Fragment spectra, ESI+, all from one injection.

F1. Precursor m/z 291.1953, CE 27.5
strong (>30%): 111.081 [C7H11O+] 123.081 [C8H11O+] 151.075 [C9H11O2+] 207.138 [C13H19O2+ (C5H8O lost)] 233.153 [C15H21O2+ (C3H6O lost)] 291.195 [C18H27O3+ (precursor)]
medium (5-30%): 55.055 [C4H7+] 79.055 [C6H7+] 81.070 [C6H9+] 83.086 [C6H11+] 93.070 [C7H9+] 95.086 [C7H11+] 105.070 [C8H9+] 107.049 [C7H7O+] 107.086 [C8H11+] 109.065 [C7H9O+] 119.086 [C9H11+] 133.101 [C10H13+] 149.096 [C10H13O+] 189.127 [C13H17O+] 191.143 [C13H19O+] 197.117 [C11H17O3+ (C7H10 lost)]
The ion is C18H27O3+. Estimated probability 0.99.

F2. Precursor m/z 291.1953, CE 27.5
strong (>30%): 55.055 [C4H7+] 67.055 [C5H7+] 79.055 [C6H7+] 81.071 [C6H9+] 91.055 [C7H7+] 93.070 [C7H9+] 105.070 [C8H9+] 117.070 [C9H9+] 119.086 [C9H11+] 131.086 [C10H11+] 145.101 [C11H13+] 147.080 [C10H11O+] 273.185 [C18H25O2+ (H2O lost)] 291.195 [C18H27O3+ (precursor)]
medium (5-30%): 83.086 [C6H11+] 95.050 [C6H7O+] 95.086 [C7H11+] 97.102 [C7H13+] 107.049 [C7H7O+] 107.086 [C8H11+] 121.065 [C8H9O+] 125.096 [C8H13O+]
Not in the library, but it fragments like FA 18:4;O offset by -2.0157 = -H2. That gives C18H26O3 ([M+H]+). Probably two fewer hydrogens (one more ring or double bond); the site is not known. Treat the relationship as a lead only.

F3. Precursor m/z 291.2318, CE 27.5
strong (>30%): 67.055 [C5H7+] 69.071 [C5H9+] 79.055 [C6H7+] 81.071 [C6H9+] 91.055 [C7H7+] 93.070 [C7H9+] 95.086 [C7H11+] 105.070 [C8H9+] 107.086 [C8H11+] 119.086 [C9H11+] 121.101 [C9H13+] 133.101 [C10H13+] 147.117 [C11H15+] 217.195 [C16H25+ (C3H6O2 lost)] 241.195 [C18H25+ (CH6O2 lost)] 259.206 [C18H27O+ (CH4O lost)] 291.232 [C19H31O2+ (precursor)]
medium (5-30%): 55.055 [C4H7+] 135.117 [C10H15+] 149.132 [C11H17+] 161.133 [C12H17+] 175.148 [C13H19+]
The ion is C19H31O2+. Estimated probability 1.00.

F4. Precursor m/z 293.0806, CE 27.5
strong (>30%): 191.085 [C15H11+] 219.080 [C16H11O+ (C2H2O3 lost)] 237.091 [C16H13O2+ (C2O2 lost)] 247.075 [C17H11O2+ (CH2O2 lost)] 265.086 [C17H13O3+ (CO lost)]
medium (5-30%): 165.070 [C13H9+] 166.078 [C13H10+•] 181.101 189.070 [C15H9+] 190.078 [C15H10+•] 209.096 [C15H13O+ (C3O3 lost)] 222.067 [C15H10O2+•] 264.078 293.081 [C18H13O4+ (precursor)]
weak (<5%): 178.078 179.085 194.073 195.080 220.085 235.075 238.094 266.089
The ion is C18H13O4+. Estimated probability 1.00.

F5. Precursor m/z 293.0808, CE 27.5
strong (>30%): 178.078 [C14H10+•] 249.091 [C17H13O2+ (CO2 lost)] 293.081 [C18H13O4+ (precursor)]
medium (5-30%): 165.070 [C13H9+] 169.065 [C12H9O+] 191.085 [C15H11+] 193.101 [C15H13+ (C3O4 lost)] 219.080 [C16H11O+ (C2H2O3 lost)] 234.067 247.075 [C17H11O2+ (CH2O2 lost)]
weak (<5%): 152.062 153.070 [C12H9+] 155.049 179.084 189.070 190.078 192.093 206.073 221.096 [C16H13O+ (C2O3 lost)] 250.095 265.086 [C17H13O3+ (CO lost)] 275.070
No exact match. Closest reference: Tanshinone I, Cc1coc2c1C(=O)C(=O)c1c-2ccc2c(C)cccc12 ([M+H]+ 277.0859), shifted by +15.9949 (+O). Ion C18H13O4+, neutral C18H12O4. Probably an extra oxygen (hydroxylated or oxidized form); the site is not known. Treat the relationship as a lead only. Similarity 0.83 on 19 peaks.

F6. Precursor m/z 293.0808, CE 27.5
strong (>30%): 265.086 [C17H13O3+ (CO lost)] 293.081 [C18H13O4+ (precursor)]
medium (5-30%): 137.060 166.078 [C13H10+•] 191.085 [C15H11+] 194.072 [C14H10O+•] 209.096 [C15H13O+ (C3O3 lost)] 219.080 [C16H11O+ (C2H2O3 lost)] 237.091 [C16H13O2+ (C2O2 lost)] 250.062 [C16H10O3+•]
weak (<5%): 165.070 [C13H9+] 169.064 [C12H9O+] 181.101 185.058 189.070 [C15H9+] 190.077 222.068 247.075 [C17H11O2+ (CH2O2 lost)] 251.106 266.089 275.070 275.106
Ion C18H13O4+, likely [M+H]+ of C18H12O4; structure open. Class: Prenol lipids. Estimated probability 0.85.

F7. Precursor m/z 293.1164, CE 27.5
strong (>30%): 102.038 [C4H8NS+] 126.055 [C6H8NO2+] 149.074 [C5H13N2OS+] 293.116 [C11H21N2O5S+ (precursor)]
medium (5-30%): 61.011 [C2H5S+] 72.045 [C3H6NO+] 78.038 [C2H8NS+] 85.029 [C4H5O2+] 99.045 [C5H7O2+] 103.039 [C4H7O3+] 109.029 [C6H5O2+] 120.048 [C4H10NOS+] 127.039 [C6H7O3+] 131.064 [C5H11N2S+] 132.048 [C5H10NOS+] 180.065 [C9H10NO3+] 198.076 [C9H12NO4+ (C2H9NOS lost)] 216.086 [C9H14NO5+ (C2H7NS lost)] 231.116 [C10H19N2O2S+ (CH2O3 lost)] 275.106 [C11H19N2O4S+ (H2O lost)]
weak (<5%): 154.086 [C8H12NO2+] 175.054 [C6H11N2O2S+]
The ion is C11H21N2O5S+. Estimated probability 0.91.

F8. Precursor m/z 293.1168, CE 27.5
strong (>30%): 247.112 [C18H15O+ (CH2O2 lost)] 275.106 [C19H15O2+ (H2O lost)] 278.093 [C18H14O3+•] 293.117 [C19H17O3+ (precursor)]
medium (5-30%): 179.086 [C14H11+] 189.070 [C15H9+] 193.101 [C15H13+] 203.085 [C16H11+ (C3H6O3 lost)] 204.093 [C16H12+•] 219.117 [C17H15+ (C2H2O3 lost)] 222.103 223.075 [C15H11O2+ (C4H6O lost)] 232.088 [C17H12O+•] 235.075 [C16H11O2+ (C3H6O lost)] 249.091 [C17H13O2+ (C2H4O lost)] 250.098 251.070 [C16H11O3+ (C3H6 lost)] 260.083 [C18H12O2+•] 263.070 [C17H11O3+ (C2H6 lost)] 265.122
weak (<5%): 165.070 [C13H9+] 229.101 [C18H13+ (CH2O2 + H2O lost)]
Level 3: related to the [M+H]+ ion of Tanshinone Iia, Cc1coc2c1C(=O)C(=O)c1c-2ccc2c1CCCC2(C)C, with -H2 (-2.0157 Da). Ion C19H17O3+, neutral C19H16O3. The scaffold is a hypothesis.

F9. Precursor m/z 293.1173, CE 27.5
strong (>30%): 247.112 [C18H15O+ (CH2O2 lost)] 293.117 [C19H17O3+ (precursor)]
medium (5-30%): 189.070 [C15H9+] 203.085 [C16H11+ (C3H6O3 lost)] 204.093 [C16H12+•] 219.117 [C17H15+ (C2H2O3 lost)] 232.088 [C17H12O+•] 235.075 [C16H11O2+ (C3H6O lost)] 251.070 [C16H11O3+ (C3H6 lost)] 260.083 [C18H12O2+•] 263.070 [C17H11O3+ (C2H6 lost)] 265.122 275.106 [C19H15O2+ (H2O lost)] 278.094 [C18H14O3+•]
weak (<5%): 179.085 [C14H11+] 191.085 [C15H11+] 219.082 222.103 223.075 [C15H11O2+ (C4H6O lost)] 229.101 [C18H13+ (CH2O2 + H2O lost)] 250.099 275.071
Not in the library, but it fragments like Tanshinone Iia (Cc1coc2c1C(=O)C(=O)c1c-2ccc2c1CCCC2(C)C) offset by -2.0157 = -H2. That gives C19H16O3 ([M+H]+). Likely change: two fewer hydrogens (one more ring or double bond). The scaffold is a hypothesis.

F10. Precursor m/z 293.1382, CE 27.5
strong (>30%): 149.023 [C8H5O3+]
medium (5-30%): 55.055 [C4H7+] 73.065 [C4H9O+] 121.029 [C7H5O2+] 161.060 [C10H9O2+] 175.075 [C11H11O2+] 203.070 [C12H11O3+ (C4H10O2 lost)]
weak (<5%): 65.039 81.070 91.055 101.060 121.040 129.070 131.049 131.086 143.049 150.027 167.034 185.060 275.128 275.200 293.139 [C16H21O5+ (precursor)]
The ion is C16H21O5+. Class: Benzene and substituted derivatives. Estimated probability 1.00.

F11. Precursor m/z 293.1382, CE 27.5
strong (>30%): 149.023 [C8H5O3+]
medium (5-30%): 55.055 [C4H7+] 73.065 [C4H9O+] 121.029 [C7H5O2+] 161.059 [C10H9O2+] 175.075 [C11H11O2+] 203.070 [C12H11O3+ (C4H10O2 lost)]
weak (<5%): 65.039 91.055 129.070 131.049 131.086 143.049 150.027 275.127 293.138 [C16H21O5+ (precursor)]
The ion is C16H21O5+. Class: Benzene and substituted derivatives. Estimated probability 1.00.

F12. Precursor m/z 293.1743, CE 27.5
strong (>30%): 67.055 [C5H7+] 79.055 [C6H7+] 81.070 [C6H9+] 91.055 [C7H7+] 93.070 [C7H9+] 95.050 [C6H7O+] 105.070 [C8H9+] 107.086 [C8H11+] 117.070 [C9H9+] 119.086 [C9H11+] 131.086 [C10H11+] 133.101 [C10H13+] 142.078 [C11H10+•] 145.101 [C11H13+] 147.117 [C11H15+] 157.101 [C12H13+] 159.117 [C12H15+] 175.112 [C12H15O+] 197.132 [C15H17+ (C2H8O4 lost)] 215.143 [C15H19O+ (C2H6O3 lost)] 233.154 [C15H21O2+ (C2H4O2 lost)]
medium (5-30%): 187.148 [C14H19+]
The ion is C17H25O4+. Estimated probability 1.00.

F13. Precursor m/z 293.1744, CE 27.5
strong (>30%): 79.055 [C6H7+] 81.070 [C6H9+] 91.055 [C7H7+] 93.070 [C7H9+] 105.070 [C8H9+] 107.086 [C8H11+] 117.070 [C9H9+] 119.086 [C9H11+] 129.070 [C10H9+] 131.085 [C10H11+] 133.101 [C10H13+] 142.078 [C11H10+•] 145.101 [C11H13+] 147.117 [C11H15+] 157.101 [C12H13+] 159.117 [C12H15+] 173.132 [C13H17+] 175.112 [C12H15O+] 187.148 [C14H19+] 215.143 [C15H19O+ (C2H6O3 lost)] 233.153 [C15H21O2+ (C2H4O2 lost)] 293.174 [C17H25O4+ (precursor)]
The ion is C17H25O4+. Estimated probability 1.00.

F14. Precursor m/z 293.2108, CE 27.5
strong (>30%): 95.050 [C6H7O+] 293.211 [C18H29O3+ (precursor)]
medium (5-30%): 55.055 [C4H7+] 67.055 [C5H7+] 69.071 [C5H9+] 79.055 [C6H7+] 81.070 [C6H9+] 83.086 [C6H11+] 91.055 [C7H7+] 93.070 [C7H9+] 95.086 [C7H11+] 97.102 [C7H13+] 105.070 [C8H9+] 107.049 [C7H7O+] 107.086 [C8H11+] 119.086 [C9H11+] 133.101 [C10H13+] 145.101 [C11H13+] 149.096 [C10H13O+] 163.112 [C11H15O+] 223.133 [C13H19O3+ (C5H10 lost)] 275.200 [C18H27O2+ (H2O lost)]
The ion is C18H29O3+. Estimated probability 1.00.

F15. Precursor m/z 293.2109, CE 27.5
strong (>30%): 55.055 [C4H7+] 67.055 [C5H7+] 79.055 [C6H7+] 81.070 [C6H9+] 91.055 [C7H7+] 93.070 [C7H9+] 95.086 [C7H11+] 105.070 [C8H9+] 107.086 [C8H11+] 275.200 [C18H27O2+ (H2O lost)] 293.211 [C18H29O3+ (precursor)]
medium (5-30%): 69.071 [C5H9+] 95.050 [C6H7O+] 109.065 [C7H9O+] 109.101 [C8H13+] 119.085 [C9H11+] 121.101 [C9H13+] 131.086 [C10H11+] 133.101 [C10H13+] 147.117 [C11H15+] 149.096 [C10H13O+] 159.117 [C12H15+]
The ion is C18H29O3+. Estimated probability 1.00.

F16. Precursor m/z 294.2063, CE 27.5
strong (>30%): 137.060 [C8H9O2+]
medium (5-30%): 122.036
weak (<5%): 81.071 94.042 123.117 138.063 158.153 169.064 170.154 225.127 249.127 262.099 267.138 277.122
The ion is C17H28NO3+. Estimated probability 1.00.

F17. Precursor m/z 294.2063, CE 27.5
strong (>30%): 137.060 [C8H9O2+]
medium (5-30%): 122.036
weak (<5%): 57.071 71.086 79.055 81.070 94.042 138.063 141.128 158.154
The ion is C17H28NO3+. Estimated probability 1.00.

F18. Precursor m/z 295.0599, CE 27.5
strong (>30%): 165.070 [C13H9+] 221.059 [C15H9O2+ (C2H2O3 lost)] 249.054 [C16H9O3+ (CH2O2 lost)] 277.049 [C17H9O4+ (H2O lost)] 295.060 [C17H11O5+ (precursor)]
medium (5-30%): 193.065 [C14H9O+] 211.075 [C14H11O2+ (C3O3 lost)] 225.054 [C14H9O3+ (C3H2O2 lost)] 239.070 [C15H11O3+ (C2O2 lost)] 250.061 253.049 [C15H9O4+ (C2H2O lost)] 267.065 [C16H11O4+ (CO lost)]
weak (<5%): 69.034 81.034 [C5H5O+] 83.050 111.081 139.075 141.091 197.059 [C13H9O2+ (C4H2O3 lost)] 222.064 259.039 278.056
The ion is C17H11O5+. Estimated probability 0.97.
Chance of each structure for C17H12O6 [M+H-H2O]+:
- O=C(O)C=Cc1cc(O)c2c(c1)C=Cc1cc(O)c(O)cc1O2: 0.06
- O=C(O)c1cc(-c2ccc(O)c(O)c2)c2cc(O)c(O)cc2c1: 0.05
- not listed: 0.89

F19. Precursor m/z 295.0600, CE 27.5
strong (>30%): 165.070 [C13H9+] 221.060 [C15H9O2+ (C2H2O3 lost)] 225.054 [C14H9O3+ (C3H2O2 lost)] 249.055 [C16H9O3+ (CH2O2 lost)] 277.049 [C17H9O4+ (H2O lost)] 295.060 [C17H11O5+ (precursor)]
medium (5-30%): 55.019 [C3H3O+] 87.008 [C3H3O3+] 121.065 149.060 177.055 181.086 191.070 193.065 [C14H9O+] 197.060 [C13H9O2+ (C4H2O3 lost)] 209.081 239.070 [C15H11O3+ (C2O2 lost)] 250.060 253.050 [C15H9O4+ (C2H2O lost)] 267.065 [C16H11O4+ (CO lost)] 278.056
weak (<5%): 91.055
The ion is C17H11O5+. Estimated probability 0.97.

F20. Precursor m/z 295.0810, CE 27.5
strong (>30%): 55.019 [C3H3O+] 87.008 [C3H3O3+] 91.055 [C7H7+] 103.055 [C8H7+] 121.065 [C8H9O+] 149.060 [C9H9O2+] 177.054 [C10H9O3+] 181.086 [C10H13O3+] 191.070 [C11H11O3+] 209.081 [C11H13O4+ (C3H2O3 lost)]
medium (5-30%): 93.070 [C7H9+] 95.050 [C6H7O+] 106.042 [C7H6O+•] 117.034 [C8H5O+] 118.041 119.050 [C8H7O+] 131.049 [C9H7O+] 134.036 [C8H6O2+•] 145.028 [C9H5O2+] 148.052 [C9H8O2+•] 163.075 [C10H11O2+] 176.046
Ion C14H15O7+, likely [M+H]+ of C14H14O7; structure open. Estimated probability 0.82.
Chance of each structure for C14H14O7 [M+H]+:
- COc1cc(C=CC=O)cc(OC)c1OC(=O)CC(=O)O (in silico): 0.12
- not listed: 0.88
